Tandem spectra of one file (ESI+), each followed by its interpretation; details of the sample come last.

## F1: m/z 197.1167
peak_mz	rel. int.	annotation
88.1146	0.019
107.0847	0.047	C8H11+
133.1004	0.057	C10H13+
135.1160	0.218	C10H15+
137.0588	0.035	C8H9O2+
141.9906	0.018
145.1161	0.020
151.0743	0.052	C9H11O2+
151.1111	0.032	C10H15O+
155.0693	0.022
161.0946	0.084	C11H13O+
165.0524	0.020
169.0991	0.021
179.1056	0.500	C11H15O2+
185.0366	0.021
187.0533	0.024
197.1163	1.000	C11H17O3+ (precursor)
Assignment: C11H16O3, [M+H]+: Loliolide or an isomer (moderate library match). CC1(C)CC(O)CC2(C)OC(=O)C=C12. Elutes at 4.8 min.

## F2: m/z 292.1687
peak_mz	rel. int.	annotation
58.0646	0.016	C3H8N+
84.0800	0.110	C5H10N+
91.0533	0.020	C7H7+
178.0763	0.012
191.0843	0.009	C15H11+
203.0846	0.013	C16H11+
205.0989	0.006
217.0996	0.005
219.0811	0.012
219.1155	0.116	C17H15+
229.0997	0.154	C18H13+
231.1162	0.008	C18H15+
247.1103	0.150	C18H15O+
274.1573	0.089	C20H20N+
292.1678	1.000	C20H22NO+ (precursor)
Assignment: Ion C20H22NO+, likely [M+H]+ of C20H21NO; structure open. Elutes at 5.1 min.
Ranked candidates for C20H21NO [M+H]+: 0.24 CN(C)CCC=C1c2ccccc2C2OC2c2ccccc21; 0.14 CN(C)CCC=C1c2ccccc2CC(=O)c2ccccc21 (in silico); 0.62 something else

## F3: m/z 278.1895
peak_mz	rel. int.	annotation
84.0802	0.016	C5H10N+
91.0536	0.062	C7H7+ benzyl/tropylium
105.0692	0.065	C8H9+
117.0692	0.076	C9H9+
155.0848	0.028	C12H11+
179.0848	0.010	C14H11+
191.0847	0.040	C15H11+
205.1003	0.012	C16H13+
218.1078	0.010
233.1315	0.347	C18H17+
234.1348	0.039
278.1890	1.000	C20H24N+ (precursor)
Assignment: C20H23N, seen as [M+H]+. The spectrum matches Amitriptyline, CN(C)CCC=C1c2ccccc2CCc2ccccc21 (MSI level 2). Regioisomers cannot be ruled out by MS2. Elutes at 6.4 min.

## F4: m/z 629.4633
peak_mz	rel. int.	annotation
81.0691	0.038
95.0845	0.045	C7H11+
97.1005	0.024
109.0997	0.042	C8H13+
119.0840	0.031
133.0998	0.028
245.2248	0.040
250.2151	0.240	C16H28NO+
262.2516	0.726	C18H32N+
289.9262	0.025
304.2611	0.042	C20H34NO+
308.3470	0.020
351.9174	0.030
470.4328	1.000	C32H56NO+
488.4439	0.420	C32H58NO2+
Assignment: Ion C34H66N2O6P+, likely [M+H]+ of C34H65N2O6P; structure open. Class: Organic phosphoric acids and derivatives. Elutes at 10.2 min.

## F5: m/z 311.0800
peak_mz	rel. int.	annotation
56.0159	0.010
56.9920	0.010
65.9278	0.010
80.9473	0.024
82.9445	0.017
85.8817	0.010
88.0532	0.009
89.9123	0.011
108.0437	0.051	C6H6NO+
118.0103	0.011
123.1427	0.011
127.1226	0.011
155.0681	0.038
155.1072	0.010
156.0103	0.412	C6H6NO2S+
156.0757	0.417	C6H10N3O2+
170.1640	0.009
209.1162	0.018
218.0218	0.075	C6H8N3O4S+
236.0336	0.020
237.1106	0.038
240.0619	0.011
245.1018	0.149	C12H13N4O2+
246.2160	0.012
311.0789	1.000	C12H15N4O4S+ (precursor)
Assignment: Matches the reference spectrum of Sulfadimethoxine. Formula C12H14N4O4S, ion [M+H]+, structure COc1cc(NS(=O)(=O)c2ccc(N)cc2)nc(OC)n1. Elutes at 5.9 min.

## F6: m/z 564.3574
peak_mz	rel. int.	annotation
87.0434	0.092	C4H7O2+
89.0589	0.981	C4H9O2+
93.0782	0.020
103.8635	0.022
107.0688	0.038
131.0684	0.044
133.0850	1.000	C6H13O3+
148.8826	0.022
177.1110	0.242	C8H17O4+
188.9484	0.024
259.8331	0.022
482.0714	0.023
Assignment: dodecaethylene glycol, OCCOCCOCCOCCOCCOCCOCCOCCOCCOCCOCCOCCO; C24H50O13, [M+NH4]+. No standard was run. Class: Organooxygen compounds. Elutes at 4.0 min.
Ranked candidates for C24H50O13 [M+NH4]+: 0.96 dodecaethylene glycol, OCCOCCOCCOCCOCCOCCOCCOCCOCCOCCOCCOCCO; 0.04 something else

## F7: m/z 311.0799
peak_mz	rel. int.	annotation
108.0437	0.047	C6H6NO+
155.0681	0.025
156.0105	0.409	C6H6NO2S+
156.0759	0.376	C6H10N3O2+
218.0218	0.081	C6H8N3O4S+
236.0322	0.016
245.1020	0.153	C12H13N4O2+
311.0792	1.000	C12H15N4O4S+ (precursor)
Assignment: C12H14N4O4S, seen as [M+H]+. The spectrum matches Sulfadimethoxine, COc1cc(NS(=O)(=O)c2ccc(N)cc2)nc(OC)n1 (MSI level 2). Elutes at 5.5 min.

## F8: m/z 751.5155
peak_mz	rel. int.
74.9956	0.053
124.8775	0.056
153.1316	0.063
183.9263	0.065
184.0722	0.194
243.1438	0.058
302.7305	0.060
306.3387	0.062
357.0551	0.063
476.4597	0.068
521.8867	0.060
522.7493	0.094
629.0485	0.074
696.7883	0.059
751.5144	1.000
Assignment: Unknown. Elutes at 10.3 min.

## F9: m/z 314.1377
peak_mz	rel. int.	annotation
268.0958	1.000	C16H14NO3+
269.0990	0.147
286.1062	0.631	C16H16NO4+
287.1095	0.095
314.1355	0.039	C18H20NO4+ (precursor)
Assignment: Coumarin 314, CCOC(=O)c1cc2cc3c4c(c2oc1=O)CCCN4CCC3; C18H19NO4, [M+H]+. No standard was run. Elutes at 8.4 min.
Ranked candidates for C18H19NO4 [M+H]+: 0.94 Coumarin 314, CCOC(=O)c1cc2cc3c4c(c2oc1=O)CCCN4CCC3; 0.06 something else

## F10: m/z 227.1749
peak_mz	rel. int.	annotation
59.8887	0.007
62.9234	0.008
96.0801	0.017	C6H10N+
100.1114	0.061	C6H14N+
114.0905	0.035	C6H12NO+
115.0364	0.007
127.1198	0.007
137.8948	0.007
140.0781	0.007
160.9786	0.007
208.0816	0.008
209.1637	0.173	C12H21N2O+
227.1743	1.000	C12H23N2O2+ (precursor)
Assignment: Ion C12H23N2O2+, likely [M+H]+ of C12H22N2O2; structure open. Elutes at 5.6 min.
Ranked candidates for C12H22N2O2 [M+H]+: 0.24 1,8-diazacyclotetradeca-7,14-diene-7,14-diol, OC1=NCCCCCC(O)=NCCCCC1; 0.11 1,8-diazacyclotetradecane-2,7-dione, O=C1CCCCC(=O)NCCCCCCN1; 0.06 6-(3,4,5,6-tetrahydro-2H-azepin-7-ylamino)hexanoic acid, O=C(O)CCCCCNC1=NCCCCC1; 0.59 something else

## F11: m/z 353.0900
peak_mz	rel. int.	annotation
108.0435	0.016	C6H6NO+
134.0592	0.035	C8H8NO+
150.0544	0.010	C8H8NO2+
152.0696	0.005
154.0600	0.013	C6H8N3O2+
155.0680	0.083	C6H9N3O2+•
156.0100	0.006
156.0758	0.152	C6H10N3O2+
162.0656	0.006	C8H8N3O+
170.0548	0.006
198.0208	0.143	C8H8NO3S+
212.0364	0.020	C9H10NO3S+
218.0218	0.037	C6H8N3O4S+
236.0320	0.013
257.1015	0.013	C13H13N4O2+
287.1122	0.107	C14H15N4O3+
321.0633	0.038	C13H13N4O4S+
353.0893	1.000	C14H17N4O5S+ (precursor)
Assignment: [M+H]+, C14H16N4O5S, COc1cc(OC)nc(NS(=O)(=O)c2ccc(NC(C)=O)cc2)n1, N4-Acetylsulfadimethoxine [level 2]. Elutes at 5.4 min.

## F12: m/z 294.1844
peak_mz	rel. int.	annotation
191.0851	0.029
193.0996	0.062	C15H13+
216.0929	0.020
231.1150	0.211	C18H15+
233.1309	0.047	C18H17+
276.1727	1.000	C20H22N+
294.1836	0.236	C20H24NO+ (precursor)
Assignment: Ion C20H24NO+, likely [M+H]+ of C20H23NO; structure open. Class: Dibenzocycloheptenes. Elutes at 5.0 min.
Ranked candidates for C20H23NO [M+H]+: 0.49 E-10-Hydroxyamitriptyline, CN(C)CCC=C1c2ccccc2CC(O)c2ccccc21; 0.15 CN(C)CCCC1(O)c2ccccc2C=Cc2ccccc21; 0.10 CN(C)CCCC1(O)C=c2ccccc2=Cc2ccccc21; 0.26 something else

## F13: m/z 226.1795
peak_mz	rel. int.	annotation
67.0536	0.011
81.0693	0.056	C6H9+
83.0849	0.047	C6H11+
93.0693	0.016
95.0849	0.049	C7H11+
97.0642	0.016
97.1005	0.042	C7H13+
100.0750	0.016
107.0849	0.044	C8H11+
109.1005	0.013
110.0960	0.011
111.0798	0.024	C7H11O+
114.0906	0.024	C6H12NO+
121.1005	0.046	C9H13+
123.1161	0.012
124.1114	0.026	C8H14N+
125.0953	0.013
128.1066	0.016
131.0847	0.011
135.1160	0.013
138.1269	0.023	C9H16N+
142.1222	0.011
149.1319	0.009
163.1474	0.255	C12H19+
173.1317	0.066	C13H17+
180.1739	0.438	C12H22N+
181.1578	0.125	C12H21O+
190.1584	0.024	C13H20N+
191.1420	0.021	C13H19O+
198.1844	0.147	C12H24NO+
208.1686	0.128	C13H22NO+
209.1523	0.029	C13H21O2+
226.1791	1.000	C13H24NO2+ (precursor)
Assignment: The ion is C13H24NO2+. Elutes at 6.4 min.

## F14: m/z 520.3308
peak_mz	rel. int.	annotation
87.0433	0.079	C4H7O2+
89.0590	0.909	C4H9O2+
107.0696	0.038
131.0695	0.048	C6H11O3+
133.0851	1.000	C6H13O3+
177.1111	0.223	C8H17O4+
221.1367	0.023	C10H21O5+
Assignment: Level 2: undecaethylene glycol | C22H46O12 | [M+NH4]+ | OCCOCCOCCOCCOCCOCCOCCOCCOCCOCCOCCO Stereochemistry is not determined. Elutes at 3.8 min.

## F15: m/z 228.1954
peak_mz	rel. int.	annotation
67.0537	0.066	C5H7+
69.0693	0.064	C5H9+
81.0693	0.186	C6H9+
83.0849	0.239	C6H11+
85.0642	0.031
93.0691	0.066	C7H9+
95.0848	0.548	C7H11+
97.0641	0.077	C6H9O+
97.1005	0.246	C7H13+
99.0797	0.038
107.0846	0.047	C8H11+
109.1005	0.514	C8H13+
111.0797	0.113	C7H11O+
111.1161	0.048	C8H15+
115.0744	0.033
119.0848	0.117	C9H11+
121.1005	0.056	C9H13+
123.0799	0.061	C8H11O+
123.1160	0.082	C9H15+
125.0958	0.038
129.0907	0.056	C7H13O2+
133.1005	0.187	C10H13+
135.1161	0.078	C10H15+
137.0951	0.126
141.0898	0.047	C8H13O2+
147.1160	0.125	C11H15+
149.1321	0.073	C11H17+
151.1113	0.066	C10H15O+
151.1474	0.182	C11H19+
155.1061	0.050	C9H15O2+
165.1623	0.045	C12H21+
175.1473	1.000	C13H19+
193.1578	0.512	C13H21O+
210.1841	0.648	C13H24NO+
211.1685	0.195	C13H23O2+
228.1946	0.467	C13H26NO2+ (precursor)
Assignment: The ion is C13H26NO2+. Elutes at 7.2 min.

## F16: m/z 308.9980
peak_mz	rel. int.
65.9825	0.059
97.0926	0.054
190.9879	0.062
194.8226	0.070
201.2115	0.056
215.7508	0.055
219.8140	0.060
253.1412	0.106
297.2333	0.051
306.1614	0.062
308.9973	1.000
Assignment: No annotation. Elutes at 4.1 min.

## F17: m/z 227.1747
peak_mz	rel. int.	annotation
75.0189	0.005
96.0800	0.023	C6H10N+
100.1112	0.027	C6H14N+
114.0901	0.026	C6H12NO+
121.1004	0.005
153.1044	0.006
167.0688	0.008
171.1142	0.005
175.9911	0.005
182.1441	0.006
199.1101	0.014
209.1636	0.163	C12H21N2O+
217.2659	0.006
227.1742	1.000	C12H23N2O2+ (precursor)
Assignment: The ion is C12H23N2O2+. Elutes at 9.5 min.

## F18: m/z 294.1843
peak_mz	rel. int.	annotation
191.0841	0.033
216.0921	0.024
231.1154	0.203	C18H15+
276.1731	1.000	C20H22N+
294.1838	0.186	C20H24NO+ (precursor)
Assignment: Ion C20H24NO+, likely [M+H]+ of C20H23NO; structure open. Elutes at 4.5 min.
Ranked candidates for C20H23NO [M+H]+: 0.49 E-10-Hydroxyamitriptyline, CN(C)CCC=C1c2ccccc2CC(O)c2ccccc21; 0.15 CN(C)CCCC1(O)c2ccccc2C=Cc2ccccc21; 0.10 CN(C)CCCC1(O)C=c2ccccc2=Cc2ccccc21; 0.26 something else

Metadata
MS platform: LTQ Orbitrap Elite
This injection: run type: pooled QC
Title: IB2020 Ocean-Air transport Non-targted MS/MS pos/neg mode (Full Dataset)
